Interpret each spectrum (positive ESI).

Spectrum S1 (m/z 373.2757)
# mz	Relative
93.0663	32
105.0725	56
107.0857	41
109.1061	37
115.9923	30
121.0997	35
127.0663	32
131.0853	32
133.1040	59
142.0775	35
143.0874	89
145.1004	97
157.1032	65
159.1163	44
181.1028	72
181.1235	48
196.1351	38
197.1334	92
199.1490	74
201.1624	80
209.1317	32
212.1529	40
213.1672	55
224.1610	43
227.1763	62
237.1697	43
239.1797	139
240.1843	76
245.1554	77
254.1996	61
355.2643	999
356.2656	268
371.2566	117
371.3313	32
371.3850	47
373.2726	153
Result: The ion is C24H37O3+. Likely class: Steroids and steroid derivatives. Estimated probability 0.91. It comes off at 8.2 min.
Annotated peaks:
- 107.0857 C8H11+
- 181.1235 C11H17O2+
- 197.1334 C15H17+
- 199.1490 C15H19+
- 239.1797 C18H23+
- 245.1554 C16H21O2+
- 355.2643 C24H35O2+ (H2O lost)
- 373.2726 precursor

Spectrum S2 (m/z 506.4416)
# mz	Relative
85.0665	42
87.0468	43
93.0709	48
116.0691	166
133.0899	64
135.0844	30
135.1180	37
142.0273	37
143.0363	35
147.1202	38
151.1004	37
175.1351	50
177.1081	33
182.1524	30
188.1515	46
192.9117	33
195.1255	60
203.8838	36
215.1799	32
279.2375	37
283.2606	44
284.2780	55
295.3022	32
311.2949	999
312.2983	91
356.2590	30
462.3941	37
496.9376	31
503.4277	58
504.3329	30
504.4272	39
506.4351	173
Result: Not annotated. It comes off at 6.7 min.

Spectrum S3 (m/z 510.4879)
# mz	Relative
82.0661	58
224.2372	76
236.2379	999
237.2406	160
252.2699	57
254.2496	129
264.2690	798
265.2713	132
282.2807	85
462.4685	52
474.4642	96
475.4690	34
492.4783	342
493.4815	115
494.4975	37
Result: ceramide; Cer 32:1;O2; C32H63NO3; [M+H]+. Only the total of carbons and double bonds is known. It comes off at 8.2 min.
Annotated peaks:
- 82.0661 C5H8N+
- 224.2372 C15H30N+
- 236.2379 C16H30N+
- 252.2699 C17H34N+
- 254.2496 C16H32NO+
- 264.2690 C18H34N+
- 282.2807 C18H36NO+
- 462.4685 C31H60NO+ (CH4O2 lost)
- 492.4783 C32H62NO2+ (H2O lost)

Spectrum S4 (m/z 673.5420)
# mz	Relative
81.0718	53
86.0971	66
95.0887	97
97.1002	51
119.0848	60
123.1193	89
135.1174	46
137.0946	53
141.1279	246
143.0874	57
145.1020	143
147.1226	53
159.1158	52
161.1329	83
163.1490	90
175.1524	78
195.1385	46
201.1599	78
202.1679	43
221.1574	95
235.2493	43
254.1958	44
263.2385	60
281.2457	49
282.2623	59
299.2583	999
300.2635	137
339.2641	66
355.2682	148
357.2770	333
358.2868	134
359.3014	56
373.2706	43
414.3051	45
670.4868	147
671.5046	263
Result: The ion is C42H73O6+. Estimated probability 0.94. It comes off at 7.8 min.
Annotated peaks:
- 135.1174 C10H15+
- 141.1279 C9H17O+
- 145.1020 C11H13+
- 161.1329 C12H17+
- 163.1490 C12H19+
- 195.1385 C12H19O2+
- 263.2385 C18H31O+
- 299.2583 C18H35O3+
- 358.2868 C24H38O2+•

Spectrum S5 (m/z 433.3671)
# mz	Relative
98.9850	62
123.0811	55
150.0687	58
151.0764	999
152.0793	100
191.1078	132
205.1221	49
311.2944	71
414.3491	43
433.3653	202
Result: Ion C28H49O3+, likely [M+H]+ of C28H48O3; structure open. Likely class: Prenol lipids. Estimated probability 0.95. It comes off at 6.8 min.
Ranked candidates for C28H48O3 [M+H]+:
- 13'-Hydroxy-gamma-tocopherol, Cc1c(O)cc2c(c1C)OC(C)(CCCC(C)CCCC(C)CCCC(C)CO)CC2, p=0.30
- Cc1cc(O)c(C)c2c1OC(C)(CCCC(C)CCCC(C)CCCC(C)CO)CC2 (in silico), p=0.04
- none of these, p=0.66
Annotated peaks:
- 123.0811 C8H11O+
- 151.0764 C9H11O2+
- 191.1078 C12H15O2+
- 205.1221 C13H17O2+
- 311.2944 C20H39O2+
- 433.3653 precursor

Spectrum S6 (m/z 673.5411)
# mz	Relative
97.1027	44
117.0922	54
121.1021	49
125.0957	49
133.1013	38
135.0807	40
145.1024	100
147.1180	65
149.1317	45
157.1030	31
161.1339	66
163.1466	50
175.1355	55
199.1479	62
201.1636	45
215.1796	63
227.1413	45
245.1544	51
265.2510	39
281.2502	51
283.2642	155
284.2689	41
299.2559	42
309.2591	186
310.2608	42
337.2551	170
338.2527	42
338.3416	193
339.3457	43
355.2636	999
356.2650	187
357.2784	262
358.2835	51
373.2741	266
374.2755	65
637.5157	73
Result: Ion C42H73O6+, likely [M+H]+ of C42H72O6; structure open. Likely class: Steroids and steroid derivatives. Estimated probability 0.93. It comes off at 7.4 min.
Annotated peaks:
- 117.0922 C6H13O2+
- 121.1021 C9H13+
- 125.0957 C8H13O+
- 145.1024 C11H13+
- 147.1180 C11H15+
- 161.1339 C12H17+
- 199.1479 C15H19+
- 201.1636 C15H21+
- 215.1796 C16H23+
- 245.1544 C16H21O2+
- 283.2642 C18H35O2+
- 309.2591 C23H33+
- 337.2551 C24H33O+
- 355.2636 C24H35O2+
- 373.2741 C24H37O3+

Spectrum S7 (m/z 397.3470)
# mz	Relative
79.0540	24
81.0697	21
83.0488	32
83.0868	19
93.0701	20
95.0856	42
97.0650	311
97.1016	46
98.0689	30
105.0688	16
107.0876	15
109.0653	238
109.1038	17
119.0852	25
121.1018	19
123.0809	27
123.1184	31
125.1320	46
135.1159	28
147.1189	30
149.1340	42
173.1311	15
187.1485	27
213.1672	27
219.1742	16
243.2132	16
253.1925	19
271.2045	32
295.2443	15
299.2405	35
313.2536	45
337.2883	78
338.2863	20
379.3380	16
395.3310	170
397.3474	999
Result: Ion C28H45O+, likely [M+H]+ of C28H44O; structure open. Likely class: Steroids and steroid derivatives. Estimated probability 0.90. It comes off at 8.4 min.
Ranked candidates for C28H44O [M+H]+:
- Ergosta-4,24(28)-dien-3-one, C=C(CCC(C)C1CCC2C3CCC4=CC(=O)CCC4(C)C3CCC12C)C(C)C, p=0.30
- CCC(C=CCC1CCC2C3CCC4=CC(=O)CCC4(C)C3CCC12C)C(C)C, p=0.04
- none of these, p=0.66
Annotated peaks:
- 79.0540 C6H7+
- 81.0697 C6H9+
- 83.0488 C5H7O+
- 93.0701 C7H9+
- 95.0856 C7H11+
- 97.0650 C6H9O+
- 97.1016 C7H13+
- 109.0653 C7H9O+
- 119.0852 C9H11+
- 121.1018 C9H13+
- 123.0809 C8H11O+
- 125.1320 C9H17+
- 187.1485 C14H19+
- 219.1742 C15H23O+
- 313.2536 C22H33O+ (C6H12 lost)
- 379.3380 C28H43+ (H2O lost)
- 397.3474 precursor

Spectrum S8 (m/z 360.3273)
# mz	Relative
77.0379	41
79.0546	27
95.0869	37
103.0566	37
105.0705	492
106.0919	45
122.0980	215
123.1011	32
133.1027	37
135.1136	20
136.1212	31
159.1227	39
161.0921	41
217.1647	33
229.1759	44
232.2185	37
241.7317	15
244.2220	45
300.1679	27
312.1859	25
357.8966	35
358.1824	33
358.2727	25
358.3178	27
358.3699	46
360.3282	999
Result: The ion is C24H42NO+. Estimated probability 0.99. It comes off at 7.0 min.
Annotated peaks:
- 77.0379 C6H5+
- 79.0546 C6H7+
- 105.0705 C8H9+
- 360.3282 precursor

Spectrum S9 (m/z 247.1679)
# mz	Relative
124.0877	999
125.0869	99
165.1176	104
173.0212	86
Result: The ion is C12H19N6+. Estimated probability 0.92. It comes off at 10.1 min.
Annotated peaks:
- 124.0877 C6H10N3+

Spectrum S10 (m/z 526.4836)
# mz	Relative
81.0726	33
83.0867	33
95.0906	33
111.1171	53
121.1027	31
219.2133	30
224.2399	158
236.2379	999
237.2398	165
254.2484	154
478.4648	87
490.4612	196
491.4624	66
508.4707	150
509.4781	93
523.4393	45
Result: The ion is C32H64NO4+. Estimated probability 1.00. It comes off at 7.8 min.
Annotated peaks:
- 111.1171 C8H15+
- 236.2379 C16H30N+
- 254.2484 C16H32NO+
- 478.4648 C31H60NO2+ (CH4O2 lost)

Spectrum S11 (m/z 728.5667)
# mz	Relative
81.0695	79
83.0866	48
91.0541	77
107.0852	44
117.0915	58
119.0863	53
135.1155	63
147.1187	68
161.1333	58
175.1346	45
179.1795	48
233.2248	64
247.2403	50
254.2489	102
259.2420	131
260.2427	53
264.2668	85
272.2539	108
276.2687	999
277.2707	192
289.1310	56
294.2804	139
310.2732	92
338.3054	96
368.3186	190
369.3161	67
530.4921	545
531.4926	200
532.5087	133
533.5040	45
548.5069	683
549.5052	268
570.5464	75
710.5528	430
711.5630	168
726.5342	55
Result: Lipid HexCer 35:2;O3 (C41H77NO9, [M+H]+); chains and positions are not fixed. Estimated probability 0.93. It comes off at 7.0 min.
Annotated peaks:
- 81.0695 C6H9+
- 83.0866 C6H11+
- 91.0541 C7H7+
- 107.0852 C8H11+
- 117.0915 C6H13O2+
- 119.0863 C9H11+
- 161.1333 C12H17+
- 179.1795 C13H23+
- 254.2489 C16H32NO+
- 259.2420 C19H31+
- 276.2687 C19H34N+
- 294.2804 C19H36NO+
- 338.3054 C21H40NO2+
- 368.3186 C22H42NO3+
- 369.3161 C26H41O+
- 532.5087 C35H66NO2+
- 548.5069 C35H66NO3+
- 549.5052 C39H65O+
- 570.5464 C35H72NO4+

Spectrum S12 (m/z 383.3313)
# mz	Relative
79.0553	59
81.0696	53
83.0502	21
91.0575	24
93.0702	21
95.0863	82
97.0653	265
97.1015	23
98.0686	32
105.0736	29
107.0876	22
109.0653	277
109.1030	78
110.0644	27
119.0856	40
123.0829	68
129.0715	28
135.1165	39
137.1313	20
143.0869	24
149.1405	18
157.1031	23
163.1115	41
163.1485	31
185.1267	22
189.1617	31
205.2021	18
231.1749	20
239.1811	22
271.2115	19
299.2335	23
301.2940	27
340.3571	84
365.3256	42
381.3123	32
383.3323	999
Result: The ion is C27H43O+. Likely class: Steroids and steroid derivatives. Estimated probability 0.94. It comes off at 8.1 min.
Ranked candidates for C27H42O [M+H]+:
- CCC(C)C=CC(C)C1CCC2C3CCC4=CC(=O)CCC4(C)C3CCC12C, p=0.10
- CC(=CCCC(C)C)C1CCC2C3CCC4=CC(=O)CCC4(C)C3CCC12C, p=0.09
- CC(C)CCCC(C)C1CCC2C3=CCC4=CC(=O)CCC4(C)C3CCC21C, p=0.06
- C=C(CCCC(C)C)C1CCC2C3CCC4=CC(=O)CCC4(C)C3CCC12C, p=0.05
- none of these, p=0.70
Annotated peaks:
- 79.0553 C6H7+
- 81.0696 C6H9+
- 83.0502 C5H7O+
- 93.0702 C7H9+
- 95.0863 C7H11+
- 97.0653 C6H9O+
- 97.1015 C7H13+
- 109.0653 C7H9O+
- 119.0856 C9H11+
- 135.1165 C10H15+
- 143.0869 C11H11+
- 163.1115 C11H15O+
- 163.1485 C12H19+
- 231.1749 C16H23O+
- 239.1811 C18H23+
- 383.3323 precursor

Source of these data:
Source: Homo sapiens
Mass spectrometer: maXis
Sample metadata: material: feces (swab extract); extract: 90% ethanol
Title: AMG 500 09202016
MassIVE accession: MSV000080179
